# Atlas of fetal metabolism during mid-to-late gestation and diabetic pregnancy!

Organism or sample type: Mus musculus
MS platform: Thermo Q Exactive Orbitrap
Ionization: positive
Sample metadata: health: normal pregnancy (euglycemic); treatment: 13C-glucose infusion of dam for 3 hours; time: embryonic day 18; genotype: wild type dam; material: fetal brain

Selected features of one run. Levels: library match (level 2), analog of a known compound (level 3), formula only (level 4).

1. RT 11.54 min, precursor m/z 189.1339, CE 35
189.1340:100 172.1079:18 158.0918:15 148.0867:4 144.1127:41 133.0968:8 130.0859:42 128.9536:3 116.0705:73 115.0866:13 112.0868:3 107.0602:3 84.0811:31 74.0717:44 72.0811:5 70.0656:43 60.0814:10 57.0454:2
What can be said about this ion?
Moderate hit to Targinine, CNC(=N)NCCCC(N)C(=O)O; C7H16N4O2 as [M+H]+. The formula is firmer than the structure. (Carboxylic acids and derivatives).
Peaks: 189.1340 C7H17N4O2+ precursor | 172.1079 C7H14N3O2+ loss of NH3 | 158.0918 C6H12N3O2+ loss of CH5N | 144.1127 C6H14N3O+ loss of CH3NO | 133.0968 C5H13N2O2+ loss of C2H4N2 | 116.0705 C5H10NO2+ loss of C2H7N3 | 115.0866 C5H11N2O+ loss of C2H6N2O | 112.0868 C5H10N3+ loss of C2H7NO2 | 72.0811 C4H10N+ loss of C3H7N3O2 | 70.0656 C4H8N+ loss of C3H9N3O2 | 57.0454 C2H5N2+ loss of C5H12N2O2

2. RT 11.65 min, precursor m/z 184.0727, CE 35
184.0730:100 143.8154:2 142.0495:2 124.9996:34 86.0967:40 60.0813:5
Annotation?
Best structure, with high confidence: Phosphocholine, C[N+](C)(C)CCOP(=O)([O-])O (C5H15NO4P, [M]+).
Structure candidates for C5H14NO4P [M]+, most likely first: Phosphocholine, C[N+](C)(C)CCOP(=O)([O-])O (0.96) | not listed (0.04)
Peaks: 184.0730 C5H15NO4P+ precursor | 124.9996 C2H6O4P+ loss of C3H9N | 86.0967 C5H12N+ loss of H3PO4 | 60.0813 C3H10N+ protonated trimethylamine

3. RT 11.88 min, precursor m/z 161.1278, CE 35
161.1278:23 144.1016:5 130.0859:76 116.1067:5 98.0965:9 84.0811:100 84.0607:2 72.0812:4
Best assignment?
C7H16N2O2, seen as [M+H]+. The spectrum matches N-Methyllysine, CNCCCCC(N)C(=O)O (MSI level 2). Regioisomers cannot be ruled out by MS2. (Carboxylic acids and derivatives).
Peaks: 161.1278 C7H17N2O2+ precursor | 144.1016 C7H14NO2+ loss of NH3 | 130.0859 C6H12NO2+ loss of CH5N | 116.1067 C6H14NO+ loss of CH3NO | 98.0965 C6H12N+ loss of CH5NO2 | 84.0811 C5H10N+ loss of C2H7NO2

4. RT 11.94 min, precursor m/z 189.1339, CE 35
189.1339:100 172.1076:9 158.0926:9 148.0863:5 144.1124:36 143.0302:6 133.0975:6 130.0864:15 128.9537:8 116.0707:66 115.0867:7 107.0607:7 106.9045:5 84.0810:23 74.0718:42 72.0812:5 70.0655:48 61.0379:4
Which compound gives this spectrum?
Level 3: C7H16N4O2 | [M+H]+ | Targinine or isomer | CNC(=N)NCCCC(N)C(=O)O.
Peaks: 189.1339 C7H17N4O2+ precursor | 172.1076 C7H14N3O2+ loss of NH3 | 158.0926 C6H12N3O2+ loss of CH5N | 144.1124 C6H14N3O+ loss of CH3NO | 133.0975 C5H13N2O2+ loss of C2H4N2 | 116.0707 C5H10NO2+ loss of C2H7N3 | 115.0867 C5H11N2O+ loss of C2H6N2O | 72.0812 C4H10N+ loss of C3H7N3O2 | 70.0655 C4H8N+ loss of C3H9N3O2

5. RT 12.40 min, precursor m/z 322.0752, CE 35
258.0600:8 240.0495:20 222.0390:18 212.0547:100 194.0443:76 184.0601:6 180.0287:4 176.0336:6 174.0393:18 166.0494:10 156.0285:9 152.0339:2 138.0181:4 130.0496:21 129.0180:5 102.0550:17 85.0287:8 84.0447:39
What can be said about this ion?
Likely formula C11H15NO10 ([M+H]+, ion C11H16NO10+). Likely class: Carboxylic acids and derivatives.
Structure candidates for C11H15NO10 [M+H]+, most likely first: O=C(O)CCC(NC(=O)CC(O)(CC(=O)O)C(=O)O)C(=O)O (0.30) | O=C(O)CCC(NC(=O)C(O)(CC(=O)O)CC(=O)O)C(=O)O (0.23) | NC(CCC(=O)O)C(=O)OC(CC(=O)O)(CC(=O)O)C(=O)O (0.05) | not listed (0.42)
Peaks: 258.0600 C10H12NO7+ loss of CH2O2 + H2O | 240.0495 C10H10NO6+ loss of CH6O4 | 222.0390 C10H8NO5+ loss of CH8O5 | 212.0547 C9H10NO5+ loss of C2H6O5 | 194.0443 C9H8NO4+ loss of C2H8O6 | 184.0601 C8H10NO4+ loss of C3H6O6 | 180.0287 C8H6NO4+ loss of C3H10O6 | 176.0336 C9H6NO3+ loss of C2H10O7 | 174.0393 C6H8NO5+ loss of C5H8O5 | 166.0494 C8H8NO3+ loss of C3H8O7 | 156.0285 C6H6NO4+ loss of C5H10O6 | 138.0181 C6H4NO3+ loss of C5H12O7 | 130.0496 C5H8NO3+ loss of C6H8O7 | 129.0180 C5H5O4+ loss of C6H11NO6 | 102.0550 C4H8NO2+ | 85.0287 C4H5O2+ | 84.0447 C4H6NO+

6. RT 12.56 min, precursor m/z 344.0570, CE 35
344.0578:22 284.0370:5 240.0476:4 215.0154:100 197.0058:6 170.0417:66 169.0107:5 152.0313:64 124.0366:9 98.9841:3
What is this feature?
Likely formula C11H15NO10 ([M+Na]+, ion C11H15NNaO10+).
Structure candidates for C11H15NO10 [M+Na]+, most likely first: O=C(O)CCC(NC(=O)CC(O)(CC(=O)O)C(=O)O)C(=O)O (0.16) | O=C(O)CCC(NC(=O)C(O)(CC(=O)O)CC(=O)O)C(=O)O (0.05) | NC(CCC(=O)OC(CC(=O)O)(CC(=O)O)C(=O)O)C(=O)O (0.05) | NC(CCC(=O)O)C(=O)OC(CC(=O)O)(CC(=O)O)C(=O)O (0.04) | not listed (0.70)
Peaks: 344.0578 C11H15NNaO10+ precursor | 284.0370 C9H11NNaO8+ loss of C2H4O2 | 240.0476 C8H11NNaO6+ loss of C3H4O4 | 215.0154 C6H8NaO7+ loss of C5H7NO3 | 197.0058 C6H6NaO6+ loss of C5H9NO4 | 170.0417 C5H9NNaO4+ loss of C6H6O6 | 169.0107 C5H6NaO5+ loss of C6H9NO5 | 152.0313 C5H7NNaO3+ loss of C6H8O7 | 124.0366 C4H7NNaO2+

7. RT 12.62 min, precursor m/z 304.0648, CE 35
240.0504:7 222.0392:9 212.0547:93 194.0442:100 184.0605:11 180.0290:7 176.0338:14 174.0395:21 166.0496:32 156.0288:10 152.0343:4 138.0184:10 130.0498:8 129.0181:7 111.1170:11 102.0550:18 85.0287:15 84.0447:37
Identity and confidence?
Ion formula C11H14NO9+; adduct and structure open.
Structure candidates, most likely first: O=C(O)CCC(C(=O)O)N1C(=O)CC(O)(CC(=O)O)C1=O as [M+H]+ (0.18) | O=C(O)CCC(NC(=O)CC(O)(CC(=O)O)C(=O)O)C(=O)O as [M+H-H2O]+ (0.07) | not listed (0.75)
Peaks: 240.0504 C10H10NO6+ loss of CH2O2 + H2O | 222.0392 C10H8NO5+ loss of CH6O4 | 212.0547 C9H10NO5+ loss of C2H4O4 | 194.0442 C9H8NO4+ loss of C2H6O5 | 184.0605 C8H10NO4+ loss of C3H4O5 | 180.0290 C8H6NO4+ loss of C3H8O5 | 176.0338 C9H6NO3+ loss of C2H8O6 | 174.0395 C6H8NO5+ loss of C5H6O4 | 166.0496 C8H8NO3+ loss of C3H6O6 | 156.0288 C6H6NO4+ loss of C5H8O5 | 152.0343 C7H6NO3+ loss of C4H8O6 | 138.0184 C6H4NO3+ loss of C5H10O6 | 130.0498 C5H8NO3+ loss of C6H6O6 | 129.0181 C5H5O4+ loss of C6H9NO5 | 102.0550 C4H8NO2+ | 85.0287 C4H5O2+ | 84.0447 C4H6NO+

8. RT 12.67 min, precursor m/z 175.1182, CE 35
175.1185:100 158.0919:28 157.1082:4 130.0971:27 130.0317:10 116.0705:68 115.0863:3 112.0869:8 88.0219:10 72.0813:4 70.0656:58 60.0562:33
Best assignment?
Putatively Arginine (C6H14N4O2, [M+H]+): NC(CCCNC(=N)N)C(=O)O Regioisomers cannot be ruled out by MS2.
Peaks: 175.1185 C6H15N4O2+ precursor | 158.0919 C6H12N3O2+ loss of NH3 | 157.1082 C6H13N4O+ loss of H2O | 130.0971 C5H12N3O+ loss of CH3NO | 116.0705 C5H10NO2+ loss of CH5N3 | 115.0863 C5H11N2O+ loss of CH4N2O | 112.0869 C5H10N3+ loss of CH5NO2 | 72.0813 C4H10N+ loss of C2H5N3O2 | 70.0656 C4H8N+ loss of C2H7N3O2

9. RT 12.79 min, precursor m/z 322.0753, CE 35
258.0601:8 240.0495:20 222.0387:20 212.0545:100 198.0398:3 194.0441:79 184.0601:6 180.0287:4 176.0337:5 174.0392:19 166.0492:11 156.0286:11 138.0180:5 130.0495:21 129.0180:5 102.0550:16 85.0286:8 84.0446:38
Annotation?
Likely formula C11H15NO10 ([M+H]+, ion C11H16NO10+). Likely class: Carboxylic acids and derivatives.
Structure candidates for C11H15NO10 [M+H]+, most likely first: O=C(O)CCC(NC(=O)CC(O)(CC(=O)O)C(=O)O)C(=O)O (0.30) | O=C(O)CCC(NC(=O)C(O)(CC(=O)O)CC(=O)O)C(=O)O (0.23) | NC(CCC(=O)O)C(=O)OC(CC(=O)O)(CC(=O)O)C(=O)O (0.05) | not listed (0.42)
Peaks: 258.0601 C10H12NO7+ loss of CH2O2 + H2O | 240.0495 C10H10NO6+ loss of CH6O4 | 222.0387 C10H8NO5+ loss of CH8O5 | 212.0545 C9H10NO5+ loss of C2H6O5 | 194.0441 C9H8NO4+ loss of C2H8O6 | 184.0601 C8H10NO4+ loss of C3H6O6 | 176.0337 C9H6NO3+ loss of C2H10O7 | 174.0392 C6H8NO5+ loss of C5H8O5 | 166.0492 C8H8NO3+ loss of C3H8O7 | 156.0286 C6H6NO4+ loss of C5H10O6 | 138.0180 C6H4NO3+ loss of C5H12O7 | 130.0495 C5H8NO3+ loss of C6H8O7 | 129.0180 C5H5O4+ loss of C6H11NO6 | 102.0550 C4H8NO2+ | 85.0286 C4H5O2+ | 84.0446 C4H6NO+

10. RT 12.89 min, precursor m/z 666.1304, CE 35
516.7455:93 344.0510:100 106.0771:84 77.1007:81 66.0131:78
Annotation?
Unknown.

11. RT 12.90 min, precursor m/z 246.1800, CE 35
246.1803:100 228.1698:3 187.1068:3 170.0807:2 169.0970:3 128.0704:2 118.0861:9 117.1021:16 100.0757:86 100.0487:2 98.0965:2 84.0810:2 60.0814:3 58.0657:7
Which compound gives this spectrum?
Likely formula C11H24N3O3 ([M]+, ion C11H24N3O3+).
Structure candidates for C11H24N3O3 [M]+, most likely first: C[N+](C)(C)CC(=O)NCCCCC(N)C(=O)O (0.22) | C[N+](C)(C)CC(=O)NC(CCCCN)C(=O)O (in silico) (0.12) | not listed (0.66)
Peaks: 246.1803 C11H24N3O3+ precursor | 118.0861 C5H12NO2+ loss of C6H12N2O | 117.1021 C5H13N2O+ loss of C6H11NO2 | 100.0757 C5H10NO+ loss of C6H14N2O2 | 58.0657 C3H8N+ loss of C8H16N2O3

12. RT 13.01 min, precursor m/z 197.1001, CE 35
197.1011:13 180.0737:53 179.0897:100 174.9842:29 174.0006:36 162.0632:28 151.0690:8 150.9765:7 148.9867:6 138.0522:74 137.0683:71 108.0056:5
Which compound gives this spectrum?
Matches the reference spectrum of Arginine. Formula C6H14N4O2, ion [M+Na]+, structure N=C(N)NCCCC(N)C(=O)O. Belongs to Organic acids and derivatives > Carboxylic acids and derivatives.
Peaks: 197.1011 C6H14N4NaO2+ precursor | 180.0737 C6H11N3NaO2+ loss of NH3 | 179.0897 C6H12N4NaO+ loss of H2O | 138.0522 C5H9NNaO2+ loss of CH5N3 | 137.0683 C5H10N2NaO+ loss of CH4N2O

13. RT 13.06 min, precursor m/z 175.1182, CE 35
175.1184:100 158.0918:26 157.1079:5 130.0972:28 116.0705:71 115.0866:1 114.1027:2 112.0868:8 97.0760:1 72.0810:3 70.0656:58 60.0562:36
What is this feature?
Arginine, C6H14N4O2, [M+H]+, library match (level 2). SMILES N=C(N)NCCCC(N)C(=O)O Stereochemistry is not determined.
Peaks: 175.1184 C6H15N4O2+ precursor | 158.0918 C6H12N3O2+ loss of NH3 | 157.1079 C6H13N4O+ loss of H2O | 130.0972 C5H12N3O+ loss of CH3NO | 116.0705 C5H10NO2+ loss of CH5N3 | 115.0866 C5H11N2O+ loss of CH4N2O | 114.1027 C5H12N3+ loss of CH3NO2 | 112.0868 C5H10N3+ loss of CH5NO2 | 97.0760 C5H9N2+ loss of CH6N2O2 | 72.0810 C4H10N+ loss of C2H5N3O2 | 70.0656 C4H8N+ loss of C2H7N3O2

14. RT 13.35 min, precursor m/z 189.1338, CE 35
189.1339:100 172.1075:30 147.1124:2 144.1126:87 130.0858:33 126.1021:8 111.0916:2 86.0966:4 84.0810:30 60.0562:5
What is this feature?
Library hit: Homoarginine; C7H16N4O2; [M+H]+; N=C(N)NCCCCC(N)C(=O)O.
Peaks: 189.1339 C7H17N4O2+ precursor | 172.1075 C7H14N3O2+ loss of NH3 | 147.1124 C6H15N2O2+ loss of CH2N2 | 144.1126 C6H14N3O+ loss of CH3NO | 130.0858 C6H12NO2+ loss of CH5N3 | 126.1021 C6H12N3+ loss of CH5NO2 | 111.0916 C6H11N2+ loss of CH6N2O2 | 86.0966 C5H12N+ loss of C2H5N3O2 | 84.0810 C5H10N+ loss of C2H7N3O2

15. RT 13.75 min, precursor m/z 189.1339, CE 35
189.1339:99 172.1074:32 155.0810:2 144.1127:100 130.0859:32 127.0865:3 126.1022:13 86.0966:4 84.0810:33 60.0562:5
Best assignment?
Homoarginine, C7H16N4O2, [M+H]+, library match (level 2). SMILES N=C(N)NCCCCC(N)C(=O)O Isomers are not excluded. Belongs to Organic acids and derivatives / Carboxylic acids and derivatives.
Peaks: 189.1339 C7H17N4O2+ precursor | 172.1074 C7H14N3O2+ loss of NH3 | 144.1127 C6H14N3O+ loss of CH3NO | 130.0859 C6H12NO2+ loss of CH5N3 | 127.0865 C6H11N2O+ loss of CH6N2O | 126.1022 C6H12N3+ loss of CH5NO2 | 86.0966 C5H12N+ loss of C2H5N3O2 | 84.0810 C5H10N+ loss of C2H7N3O2

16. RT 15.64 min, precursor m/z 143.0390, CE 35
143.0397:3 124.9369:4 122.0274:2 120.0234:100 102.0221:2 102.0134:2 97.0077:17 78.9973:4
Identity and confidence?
Not annotated.

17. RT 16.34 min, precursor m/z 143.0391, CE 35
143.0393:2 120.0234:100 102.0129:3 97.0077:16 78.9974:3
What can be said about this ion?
No confident match or formula.

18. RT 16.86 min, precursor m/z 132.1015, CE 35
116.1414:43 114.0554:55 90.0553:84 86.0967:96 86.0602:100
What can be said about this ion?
Likely formula C6H13NO2 ([M+H]+, ion C6H14NO2+).
Structure candidates for C6H13NO2 [M+H]+, most likely first: 2-(propan-2-ylamino)propanoic acid, CC(C)NC(C)C(=O)O (0.09) | 2-(propylamino)propanoic acid, CCCNC(C)C(=O)O (0.03) | not listed (0.88)
Peaks: 90.0553 C3H8NO2+ loss of C3H6 | 86.0967 C5H12N+ loss of CH2O2 | 86.0602 C4H8NO+ loss of C2H6O

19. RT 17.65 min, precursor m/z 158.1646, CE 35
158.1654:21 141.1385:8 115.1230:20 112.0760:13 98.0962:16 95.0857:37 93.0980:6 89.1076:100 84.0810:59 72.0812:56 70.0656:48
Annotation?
Likely formula C8H19N3 ([M+H]+, ion C8H20N3+).
Structure candidates for C8H19N3 [M+H]+, most likely first: NCC=CCNCCCCN (in silico) (0.15) | CNCCCNCC=CCN (in silico) (0.03) | not listed (0.82)
Peaks: 158.1654 C8H20N3+ precursor | 141.1385 C8H17N2+ loss of NH3 | 115.1230 C6H15N2+ loss of C2H5N | 98.0962 C6H12N+ loss of C2H8N2 | 89.1076 C4H13N2+ loss of C4H7N | 84.0810 C5H10N+ loss of C3H10N2 | 72.0812 C4H10N+ loss of C4H10N2 | 70.0656 C4H8N+ loss of C4H12N2

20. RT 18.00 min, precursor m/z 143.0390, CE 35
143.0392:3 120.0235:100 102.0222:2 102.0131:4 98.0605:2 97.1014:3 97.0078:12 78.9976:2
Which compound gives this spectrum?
Unassigned.

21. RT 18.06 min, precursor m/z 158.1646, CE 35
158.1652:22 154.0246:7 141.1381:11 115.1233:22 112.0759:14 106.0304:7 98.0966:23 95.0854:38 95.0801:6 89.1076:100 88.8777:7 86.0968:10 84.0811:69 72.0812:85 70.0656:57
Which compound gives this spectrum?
Likely formula C8H19N3 ([M+H]+, ion C8H20N3+). Likely class: Organonitrogen compounds.
Structure candidates for C8H19N3 [M+H]+, most likely first: NCC=CCNCCCCN (in silico) (0.15) | CNCCCNCC=CCN (in silico) (0.03) | not listed (0.82)
Peaks: 158.1652 C8H20N3+ precursor | 141.1381 C8H17N2+ loss of NH3 | 115.1233 C6H15N2+ loss of C2H5N | 98.0966 C6H12N+ loss of C2H8N2 | 89.1076 C4H13N2+ loss of C4H7N | 86.0968 C5H12N+ loss of C3H8N2 | 84.0811 C5H10N+ loss of C3H10N2 | 72.0812 C4H10N+ loss of C4H10N2 | 70.0656 C4H8N+ loss of C4H12N2

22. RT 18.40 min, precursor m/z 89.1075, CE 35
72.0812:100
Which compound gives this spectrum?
Ion formula C4H13N2+; adduct and structure open. Likely class: Organonitrogen compounds. May be an in-source fragment.
Peaks: 72.0812 C4H10N+ loss of NH3

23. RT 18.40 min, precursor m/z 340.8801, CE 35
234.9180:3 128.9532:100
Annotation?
Not annotated.

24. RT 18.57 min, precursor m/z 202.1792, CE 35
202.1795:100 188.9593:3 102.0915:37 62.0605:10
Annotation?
Ion formula C11H24NO2+; adduct and structure open.
Structure candidates for C11H23NO2 [M+H]+, most likely first: 4-Hydroxy-1-(2-hydroxyethyl)-2,2,6,6-tetramethylpiperidine, CC1(C)CC(O)CC(C)(C)N1CCO (0.46) | not listed (0.54)
Peaks: 202.1795 C11H24NO2+ precursor | 102.0915 C5H12NO+ loss of C6H12O | 62.0605 C2H8NO+ loss of C9H16O

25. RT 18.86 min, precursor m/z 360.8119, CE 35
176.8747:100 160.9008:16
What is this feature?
Unassigned.

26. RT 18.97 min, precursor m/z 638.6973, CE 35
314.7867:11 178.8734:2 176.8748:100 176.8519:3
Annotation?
No annotation.

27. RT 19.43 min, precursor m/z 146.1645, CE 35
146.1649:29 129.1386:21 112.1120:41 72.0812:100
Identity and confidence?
[M+H]+ of C7H19N3: spermidine, NCCCCNCCCN, or an isomer much like it. Likely class: Organonitrogen compounds.
Structure candidates for C7H19N3 [M+H]+, most likely first: spermidine, NCCCCNCCCN (0.45) | not listed (0.55)
Peaks: 146.1649 C7H20N3+ precursor | 129.1386 C7H17N2+ loss of NH3 | 72.0812 C4H10N+ loss of C3H10N2

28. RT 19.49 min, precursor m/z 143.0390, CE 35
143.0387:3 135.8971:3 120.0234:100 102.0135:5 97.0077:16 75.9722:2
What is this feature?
Not annotated.

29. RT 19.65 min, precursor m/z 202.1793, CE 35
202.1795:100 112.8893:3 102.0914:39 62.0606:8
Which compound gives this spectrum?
Ion formula C11H24NO2+; adduct and structure open.
Structure candidates for C11H23NO2 [M+H]+, most likely first: 4-Hydroxy-1-(2-hydroxyethyl)-2,2,6,6-tetramethylpiperidine, CC1(C)CC(O)CC(C)(C)N1CCO (0.24) | not listed (0.76)
Peaks: 202.1795 C11H24NO2+ precursor | 102.0914 C5H12NO+ loss of C6H12O | 62.0606 C2H8NO+ loss of C9H16O
